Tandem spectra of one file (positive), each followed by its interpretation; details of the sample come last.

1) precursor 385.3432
55.055 / 6 C4H7+, 69.070 / 6 C5H9+, 72.081 / 5 C4H10N+, 76.076 / 4, 81.070 / 5 C6H9+, 83.086 / 16 C6H11+, 86.097 / 5 C5H12N+, 95.086 / 6 C7H11+, 100.112 / 6 C6H14N+, 104.107 / 61 C5H14NO+, 114.092 / 12 C6H12NO+, 118.123 / 100 C6H16NO+, 119.126 / 7, 121.102 / 4 C9H13+, 123.045 / 3, 128.108 / 23 C7H14NO+, 157.134 / 11 C8H17N2O+, 171.150 / 22 C9H19N2O+, 184.074 / 4, 349.322 / 4, 367.333 / 85 C22H43N2O2+ loss of H2O, 368.336 / 26
-> Likely formula C22H44N2O3 ([M+H]+, ion C22H45N2O3+). Estimated probability 0.87. tR 321 s.

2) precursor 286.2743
55.055 / 2, 57.070 / 8 C4H9+, 58.066 / 5 C3H8N+, 62.061 / 100 C2H8NO+, 67.055 / 2, 69.070 / 4 C5H9+, 71.086 / 6 C5H11+, 76.076 / 17 C3H10NO+, 81.070 / 8 C6H9+, 83.086 / 3, 85.101 / 4, 95.086 / 9 C7H11+, 97.101 / 4, 107.086 / 2, 109.102 / 5 C8H13+, 121.102 / 2, 123.117 / 4 C9H15+, 268.264 / 4 C17H34NO+ loss of H2O, 268.300 / 5, 269.248 / 13 C17H33O2+ loss of NH3, 286.275 / 18 C17H36NO2+ (precursor)
-> Fragments are those of a N-acylethanolamine. Mass fits NAE 15:0, C17H35NO2, as [M+H]+. tR 321 s.

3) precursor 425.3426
75.044 / 10 C3H7O2+, 81.070 / 18 C6H9+, 85.029 / 15 C4H5O2+, 95.086 / 23 C7H11+, 107.086 / 19 C8H11+, 109.102 / 23 C8H13+, 119.086 / 15 C9H11+, 121.102 / 18 C9H13+, 133.102 / 16 C10H13+, 135.117 / 16 C10H15+, 145.102 / 11 C11H13+, 147.117 / 12 C11H15+, 149.133 / 13 C11H17+, 151.076 / 100 C9H11O2+, 159.117 / 11 C12H15+, 161.133 / 18 C12H17+, 175.149 / 14 C13H19+, 177.164 / 12 C13H21+, 187.149 / 15 C14H19+, 191.107 / 27 C12H15O2+, 201.165 / 10 C15H21+, 205.159 / 38 C14H21O+
-> Composition C29H45O2+; not identified further. Estimated probability 1.00. tR 322 s.

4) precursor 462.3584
69.070 / 3, 81.070 / 6 C6H9+, 95.086 / 8 C7H11+, 104.053 / 3, 107.086 / 4 C8H11+, 109.102 / 10 C8H13+, 121.102 / 4, 123.117 / 5 C9H15+, 127.112 / 4 C8H15O+, 133.102 / 4, 135.117 / 9 C10H15+, 136.080 / 6, 149.133 / 3, 151.076 / 100 C9H11O2+, 152.079 / 9, 153.128 / 5 C10H17O+, 165.091 / 9 C10H13O2+, 177.092 / 6 C11H13O2+, 191.107 / 27 C12H15O2+, 192.111 / 4, 203.180 / 4 C15H23+, 205.123 / 10 C13H17O2+
-> Likely formula C28H44O4 ([M+NH4]+, ion C28H48NO4+). Likely class: Prenol lipids. Estimated probability 0.98. tR 323 s.

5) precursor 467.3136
62.061 / 8, 81.070 / 6 C6H9+, 95.086 / 9 C7H11+, 98.984 / 9, 105.070 / 5 C8H9+, 107.086 / 7 C8H11+, 109.102 / 7 C8H13+, 119.086 / 6 C9H11+, 121.102 / 6 C9H13+, 133.102 / 6 C10H13+, 147.118 / 5 C11H15+, 149.133 / 5 C11H17+, 155.011 / 15, 161.133 / 7 C12H17+, 175.149 / 5 C13H19+, 187.149 / 5 C14H19+, 205.160 / 15 C14H21O+, 294.316 / 10, 295.320 / 6, 317.246 / 6 C19H34NaO2+, 427.283 / 9 C25H40NaO4+ loss of C3H4, 467.314 / 100 C28H44NaO4+ (precursor)
-> Likely formula C28H44O4 ([M+Na]+, ion C28H44NaO4+). Likely class: Prenol lipids. This ion alone may not settle the call. Estimated probability 0.91. tR 323 s.

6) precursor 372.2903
62.061 / 100 C2H8NO+, 67.055 / 21 C5H7+, 69.070 / 7 C5H9+, 79.055 / 18 C6H7+, 81.070 / 21 C6H9+, 91.054 / 20 C7H7+, 93.070 / 24 C7H9+, 95.086 / 16 C7H11+, 105.070 / 17 C8H9+, 107.086 / 14 C8H11+, 117.070 / 12 C9H9+, 119.086 / 18 C9H11+, 121.102 / 12 C9H13+, 129.070 / 7 C10H9+, 131.086 / 19 C10H11+, 133.102 / 14 C10H13+, 143.086 / 8 C11H11+, 145.102 / 14 C11H13+, 147.117 / 9 C11H15+, 157.102 / 8 C12H13+, 159.117 / 10 C12H15+, 171.117 / 9 C13H15+
-> Fragments are those of a N-acylethanolamine. Mass fits NAE 22:6, C24H37NO2, as [M+H]+. tR 324 s.

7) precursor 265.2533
55.055 / 30 C4H7+, 57.070 / 28 C4H9+, 67.055 / 38 C5H7+, 69.070 / 69 C5H9+, 71.086 / 18 C5H11+, 81.070 / 60 C6H9+, 83.086 / 61 C6H11+, 93.070 / 23 C7H9+, 95.086 / 75 C7H11+, 97.102 / 57 C7H13+, 107.086 / 24 C8H11+, 109.102 / 49 C8H13+, 111.117 / 24 C8H15+, 121.102 / 41 C9H13+, 123.117 / 23 C9H15+, 135.118 / 44 C10H15+, 137.133 / 12 C10H17+, 149.133 / 26 C11H17+, 163.149 / 16 C12H19+, 247.243 / 51 C18H31+ loss of H2O, 248.247 / 11, 265.253 / 100 C18H33O+ (precursor)
-> Composition C18H33O+; not identified further. Likely class: Fatty Acyls. Estimated probability 1.00. tR 325 s.

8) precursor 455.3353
86.097 / 2, 95.086 / 1, 109.102 / 1, 115.037 / 46 C3H8NaO3+, 116.040 / 2, 128.108 / 2, 145.134 / 2, 363.288 / 3 C21H40NaO3+ loss of C3H8O3, 455.336 / 100 C24H48NaO6+ (precursor)
-> Likely formula C24H48O6 ([M+Na]+, ion C24H48NaO6+). Estimated probability 0.97. tR 325 s.

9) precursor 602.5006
67.055 / 27 C5H7+, 69.070 / 18 C5H9+, 81.070 / 63 C6H9+, 83.086 / 18 C6H11+, 95.086 / 66 C7H11+, 97.101 / 20 C7H13+, 109.102 / 40 C8H13+, 121.102 / 27 C9H13+, 123.117 / 27 C9H15+, 133.102 / 14 C10H13+, 135.117 / 22 C10H15+, 137.133 / 15 C10H17+, 147.117 / 17 C11H15+, 161.133 / 19 C12H17+, 217.196 / 15 C16H25+, 235.206 / 15 C16H27O+, 243.211 / 14 C18H27+, 253.217 / 18 C16H29O2+, 261.222 / 29 C18H29O+, 279.232 / 100 C18H31O2+, 280.236 / 20, 297.243 / 45 C18H33O3+
-> Composition C34H68NO7+; not identified further. Estimated probability 0.94. tR 326 s.

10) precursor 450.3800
55.055 / 9 C4H7+, 57.034 / 40 C3H5O+, 57.070 / 18 C4H9+, 67.055 / 24 C5H7+, 69.070 / 28 C5H9+, 71.086 / 18 C5H11+, 75.044 / 72 C3H7O2+, 81.070 / 61 C6H9+, 83.086 / 49 C6H11+, 85.101 / 10 C6H13+, 93.055 / 7 C3H9O3+, 95.086 / 100 C7H11+, 97.101 / 75 C7H13+, 103.039 / 13 C4H7O3+, 109.102 / 55 C8H13+, 110.082 / 18, 111.117 / 37 C8H15+, 123.117 / 35 C9H15+, 125.133 / 11 C9H17+, 137.133 / 19 C10H17+, 249.258 / 18, 267.269 / 18
-> Likely formula C24H48O6 ([M+NH4]+, ion C24H52NO6+). Likely class: Fatty Acyls. Estimated probability 0.97. tR 326 s.

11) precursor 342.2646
55.018 / 40 C3H3O+, 55.055 / 26 C4H7+, 67.055 / 24 C5H7+, 69.070 / 25 C5H9+, 71.086 / 11 C5H11+, 81.070 / 35 C6H9+, 83.086 / 25 C6H11+, 86.060 / 15, 93.070 / 15 C7H9+, 95.086 / 45 C7H11+, 97.101 / 32 C7H13+, 107.086 / 13 C8H11+, 109.102 / 33 C8H13+, 119.086 / 12 C9H11+, 121.102 / 13 C9H13+, 125.097 / 100 C8H13O+, 133.102 / 14 C10H13+, 151.112 / 17 C10H15O+, 177.128 / 13 C12H17O+, 202.085 / 13, 275.201 / 20 C18H27O2+ loss of CH9NO2, 326.306 / 16
-> Composition C19H36NO4+; not identified further. Estimated probability 1.00. tR 327 s.

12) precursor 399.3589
55.055 / 5 C4H7+, 83.086 / 13 C6H11+, 100.112 / 6 C6H14N+, 118.123 / 100 C6H16NO+, 119.126 / 6, 128.108 / 22 C7H14NO+, 154.123 / 2, 171.150 / 20 C9H19N2O+, 381.349 / 55 C23H45N2O2+ loss of H2O, 382.352 / 16
-> Likely formula C23H46N2O3 ([M+H]+, ion C23H47N2O3+). Likely class: Carboxylic acids and derivatives. Estimated probability 0.99. tR 328 s.

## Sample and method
Organism: Mus musculus
Mass spectrometer: Q-Exactive
Study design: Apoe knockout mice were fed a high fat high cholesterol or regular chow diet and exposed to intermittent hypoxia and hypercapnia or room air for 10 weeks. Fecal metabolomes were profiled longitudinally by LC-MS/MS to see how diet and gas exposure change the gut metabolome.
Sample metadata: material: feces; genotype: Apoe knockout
Project: ApoEKO IHC mousegut
Repository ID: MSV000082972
